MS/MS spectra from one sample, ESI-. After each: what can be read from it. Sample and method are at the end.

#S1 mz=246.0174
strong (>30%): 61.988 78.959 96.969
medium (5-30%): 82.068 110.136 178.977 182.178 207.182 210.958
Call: Fragment formulas: 96.969 H2O4P-, 78.959 O3P-. Composition C8H9NO6P-; not identified further. RT = 2.2 min Energy setting: 35.

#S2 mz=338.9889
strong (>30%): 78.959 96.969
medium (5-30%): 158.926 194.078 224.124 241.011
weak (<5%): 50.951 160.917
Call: Peaks explained: 241.011 C6H10O8P-, 96.969 H2O4P-, 78.959 O3P-. Ion C6H13O12P2-, likely [M-H]- of C6H14O12P2; structure open. RT = 2.4 min Energy setting: 35.
Possible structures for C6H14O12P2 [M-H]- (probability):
0.30 Fosfructose, O=P(O)(O)OCC1OC(O)(COP(=O)(O)O)C(O)C1O
0.14 1,6-di-O-phosphono-fructose, O=C(COP(=O)(O)O)C(O)C(O)C(O)COP(=O)(O)O
0.13 Fructose 2,6-bisphosphate, O=P(O)(O)OCC1OC(CO)(OP(=O)(O)O)C(O)C1O
0.43 other

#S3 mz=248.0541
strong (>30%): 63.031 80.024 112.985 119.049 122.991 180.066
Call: Composition C10H11NNaO5-; not identified further. This ion alone may not settle the call. RT = 2.5 min Energy setting: 35.

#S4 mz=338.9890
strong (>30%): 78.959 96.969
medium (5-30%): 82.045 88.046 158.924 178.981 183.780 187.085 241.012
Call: Main product ions: 96.969 H2O4P-, 78.959 O3P-. Ion C6H13O12P2-, likely [M-H]- of C6H14O12P2; structure open. Likely class: Organooxygen compounds. RT = 2.6 min Energy setting: 35.
Possible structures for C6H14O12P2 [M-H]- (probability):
0.30 Fosfructose, O=P(O)(O)OCC1OC(O)(COP(=O)(O)O)C(O)C1O
0.14 1,6-di-O-phosphono-fructose, O=C(COP(=O)(O)O)C(O)C(O)C(O)COP(=O)(O)O
0.13 Fructose 2,6-bisphosphate, O=P(O)(O)OCC1OC(CO)(OP(=O)(O)O)C(O)C1O
0.43 other

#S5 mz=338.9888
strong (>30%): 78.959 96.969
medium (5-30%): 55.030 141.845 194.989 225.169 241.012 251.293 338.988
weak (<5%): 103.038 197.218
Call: Ion C6H13O12P2-, likely [M-H]- of C6H14O12P2; structure open. RT = 2.6 min Energy setting: 35.
Possible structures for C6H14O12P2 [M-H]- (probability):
0.30 Fosfructose, O=P(O)(O)OCC1OC(O)(COP(=O)(O)O)C(O)C1O
0.14 1,6-di-O-phosphono-fructose, O=C(COP(=O)(O)O)C(O)C(O)C(O)COP(=O)(O)O
0.13 Fructose 2,6-bisphosphate, O=P(O)(O)OCC1OC(CO)(OP(=O)(O)O)C(O)C1O
0.43 other

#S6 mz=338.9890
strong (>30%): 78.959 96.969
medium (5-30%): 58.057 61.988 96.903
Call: Ion C6H13O12P2-, likely [M-H]- of C6H14O12P2; structure open. RT = 2.9 min Energy setting: 35.
Possible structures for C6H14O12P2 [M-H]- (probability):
0.30 1,6-di-O-phosphono-fructose, O=C(COP(=O)(O)O)C(O)C(O)C(O)COP(=O)(O)O
0.16 Fosfructose, O=P(O)(O)OCC1OC(O)(COP(=O)(O)O)C(O)C1O
0.08 Glucose-1,6-diphosphate, O=P(O)(O)OCC1OC(OP(=O)(O)O)C(O)C(O)C1O
0.06 Fructose 2,6-bisphosphate, O=P(O)(O)OCC1OC(CO)(OP(=O)(O)O)C(O)C1O
0.05 O=CC(O)(COP(=O)(O)O)C(O)C(O)COP(=O)(O)O
0.35 other

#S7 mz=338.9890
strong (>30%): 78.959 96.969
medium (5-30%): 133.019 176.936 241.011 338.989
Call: Fragments: 241.011 C6H10O8P-, 96.969 H2O4P-, 78.959 O3P-. Ion C6H13O12P2-, likely [M-H]- of C6H14O12P2; structure open. RT = 3.0 min Energy setting: 35.
Possible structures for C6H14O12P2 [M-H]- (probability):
0.30 Fosfructose, O=P(O)(O)OCC1OC(O)(COP(=O)(O)O)C(O)C1O
0.14 1,6-di-O-phosphono-fructose, O=C(COP(=O)(O)O)C(O)C(O)C(O)COP(=O)(O)O
0.13 Fructose 2,6-bisphosphate, O=P(O)(O)OCC1OC(CO)(OP(=O)(O)O)C(O)C1O
0.43 other

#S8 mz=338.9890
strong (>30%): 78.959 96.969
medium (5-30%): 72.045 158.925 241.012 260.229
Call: Fragments: 241.012 C6H10O8P-, 96.969 H2O4P-, 78.959 O3P-. Ion C6H13O12P2-, likely [M-H]- of C6H14O12P2; structure open. RT = 3.2 min Energy setting: 35.
Possible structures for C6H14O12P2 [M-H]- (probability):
0.30 Fosfructose, O=P(O)(O)OCC1OC(O)(COP(=O)(O)O)C(O)C1O
0.14 1,6-di-O-phosphono-fructose, O=C(COP(=O)(O)O)C(O)C(O)C(O)COP(=O)(O)O
0.13 Fructose 2,6-bisphosphate, O=P(O)(O)OCC1OC(CO)(OP(=O)(O)O)C(O)C1O
0.43 other

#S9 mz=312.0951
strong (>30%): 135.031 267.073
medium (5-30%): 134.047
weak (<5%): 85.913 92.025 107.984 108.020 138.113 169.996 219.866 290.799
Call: Peaks explained: 267.073 C10H11N4O5-, 135.031 C5H3N4O-. Tentative composition C11H14N5O6-. RT = 4.0 min Energy setting: 35.

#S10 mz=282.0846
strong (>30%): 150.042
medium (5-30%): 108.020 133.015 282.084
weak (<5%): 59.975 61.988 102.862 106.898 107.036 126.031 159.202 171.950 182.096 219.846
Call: The precursor loses C5H8O4 (an anhydropentose) to 150.042. Guanosine, C10H13N5O5, [M-H]-, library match (level 2). SMILES OC1C(CO)OC(n2cnc3c(=O)nc(N)[nH]c32)C1O. RT = 4.0 min Energy setting: 35.

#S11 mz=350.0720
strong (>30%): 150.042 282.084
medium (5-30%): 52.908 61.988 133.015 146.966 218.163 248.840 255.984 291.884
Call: Composition C11H13N5NaO7-; not identified further. This ion alone may not settle the call. RT = 4.0 min Energy setting: 35.

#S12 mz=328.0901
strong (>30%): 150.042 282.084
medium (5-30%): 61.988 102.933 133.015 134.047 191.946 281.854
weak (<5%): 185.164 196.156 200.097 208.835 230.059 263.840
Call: Peaks explained: 282.084 C10H12N5O5-, 150.042 C5H4N5O-. Composition C11H14N5O7-; not identified further. Likely class: Purine nucleosides. RT = 4.0 min Energy setting: 35.

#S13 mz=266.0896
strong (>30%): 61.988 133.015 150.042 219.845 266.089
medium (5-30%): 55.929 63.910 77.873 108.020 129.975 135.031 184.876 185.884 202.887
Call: Composition C10H12N5O4-; not identified further. RT = 4.1 min Energy setting: 35.

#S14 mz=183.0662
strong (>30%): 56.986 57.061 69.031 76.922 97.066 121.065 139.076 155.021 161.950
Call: Peaks explained: 139.076 C8H11O2-, 121.065 C8H9O-, 97.066 C6H9O-. Composition C9H11O4-; not identified further. RT = 5.9 min Energy setting: 35.
Possible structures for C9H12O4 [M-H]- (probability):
0.04 O=C1CC2CCC=C2C(O)(CO)O1
0.03 2-(3-oxo-2-oxabicyclo[2.2.2]octan-4-yl)acetic acid, O=C(O)CC12CCC(CC1)OC2=O
0.93 other

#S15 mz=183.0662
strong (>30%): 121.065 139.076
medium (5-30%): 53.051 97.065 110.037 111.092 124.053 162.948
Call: Fragment formulas: 139.076 C8H11O2-, 121.065 C8H9O-, 97.065 C6H9O-. Ion C9H11O4-, likely [M-H]- of C9H12O4; structure open. RT = 6.1 min Energy setting: 35.

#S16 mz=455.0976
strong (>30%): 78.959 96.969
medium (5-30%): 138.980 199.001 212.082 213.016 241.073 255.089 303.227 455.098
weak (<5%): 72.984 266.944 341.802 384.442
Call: C17H21N4O9P, seen as [M-H]-. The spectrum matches flavin mononucleotide, Cc1cc2nc3c(=O)[nH]c(=O)nc-3n(CC(O)C(O)C(O)COP(=O)(O)O)c2cc1C (MSI level 2). RT = 6.7 min Energy setting: 35.

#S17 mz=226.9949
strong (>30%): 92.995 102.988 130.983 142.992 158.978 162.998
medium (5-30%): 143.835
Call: Fragment formulas: 142.992 C4F5-, 92.995 C3F3-. Composition C5H2F7O2-; not identified further. RT = 7.1 min Energy setting: 35.

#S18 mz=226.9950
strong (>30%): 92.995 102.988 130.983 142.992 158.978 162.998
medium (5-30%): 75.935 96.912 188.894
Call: Assigned ions: 162.998 C4HF6-, 142.992 C4F5-, 92.995 C3F3-. Composition C5H2F7O2-; not identified further. RT = 7.2 min Energy setting: 35.

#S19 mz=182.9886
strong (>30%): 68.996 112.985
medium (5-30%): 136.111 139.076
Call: Composition C3HF6O2-; not identified further. RT = 7.6 min Energy setting: 35.

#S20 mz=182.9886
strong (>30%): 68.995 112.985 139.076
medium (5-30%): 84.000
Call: Composition C3HF6O2-; not identified further. RT = 7.8 min Energy setting: 35.

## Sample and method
Organism: Vibrio cholerae
MS platform: Thermo Fusion Orbitrap
Sample: method: rp neg; material: bacterial cells; strain: N16961 background; factor: mutanat; sample source: Bacterial origin
Title: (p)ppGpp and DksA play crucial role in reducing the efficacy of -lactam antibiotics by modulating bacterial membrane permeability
